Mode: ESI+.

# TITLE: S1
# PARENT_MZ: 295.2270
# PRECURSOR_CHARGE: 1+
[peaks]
67.055(0.38) "C5H7+"; 69.070(0.28) "C5H9+"; 81.070(0.45) "C6H9+"; 93.070(0.44) "C7H9+";
95.086(0.43) "C7H11+"; 97.101(0.23) "C7H13+"; 107.086(0.30) "C8H11+"; 109.101(0.35) "C8H13+";
121.101(0.32) "C9H13+"; 125.096(0.23) "C8H13O+"; 135.117(0.26) "C10H15+"; 137.096(0.33) "C9H13O+";
277.217(1.00) "C18H29O2+ loss of H2O"; 295.227(0.71) "precursor"
Call: The ion is C18H31O3+. Confidence 1.00. Eluted at 532 s.

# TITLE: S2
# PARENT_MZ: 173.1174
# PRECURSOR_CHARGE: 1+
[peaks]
55.055(0.04); 59.050(0.05) "C3H7O+"; 67.055(0.74) "C5H7+"; 71.050(0.03);
81.070(0.08) "C6H9+ loss of C3H8O3"; 83.086(0.08) "C6H11+ loss of C3H6O3"; 91.054(0.04); 95.086(0.05) "C7H11+ loss of C2H6O3";
109.101(1.00) "C8H13+ loss of CH2O2 + H2O"; 111.081(0.03); 119.086(0.07) "C9H11+ loss of 3 H2O"; 137.096(0.04);
155.107(0.07) "C9H15O2+ loss of H2O"; 173.118(0.11) "precursor"
Call: The ion is C9H17O3+. Confidence 1.00. Eluted at 531 s.

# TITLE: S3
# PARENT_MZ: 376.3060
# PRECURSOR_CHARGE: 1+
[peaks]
67.055(0.07) "C5H7+"; 74.097(0.06); 81.070(0.10) "C6H9+"; 91.891(0.06);
95.086(0.06) "C7H11+"; 99.044(0.06) "C5H7O2+"; 109.101(0.10) "C8H13+"; 113.060(1.00) "C6H9O2+";
155.107(0.25) "C9H15O2+"; 173.117(0.34) "C9H17O3+"; 277.218(0.06); 295.053(0.06);
295.226(0.06) "C18H31O3+ loss of C2H11NO2"; 349.995(0.06)
Call: The ion is C20H42NO5+. Confidence 0.98. Eluted at 532 s.
Possible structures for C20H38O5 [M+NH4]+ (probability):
  CC(=O)CCCCCCCCCCC(C)OC1OC(C)C(O)CC1O (in silico) 5%
  9,10-dimethoxy-13-hydroxy-11-octadecenoic acid, CCCCCC(O)C=CC(OC)C(CCCCCCCC(=O)O)OC 5%
  CC(=O)CCCCCCCCCCCCOC1OC(C)C(O)CC1O (in silico) 5%
  none of these 85%

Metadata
MS platform: Q Exactive
Study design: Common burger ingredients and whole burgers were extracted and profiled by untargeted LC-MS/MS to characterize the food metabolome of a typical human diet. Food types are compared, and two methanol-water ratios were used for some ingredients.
This injection: method: reverse phase C18, positive ESI, Q Exactive; extract: methanol-water 1:1; material: Burger
Project: Burger ingredients common human diet
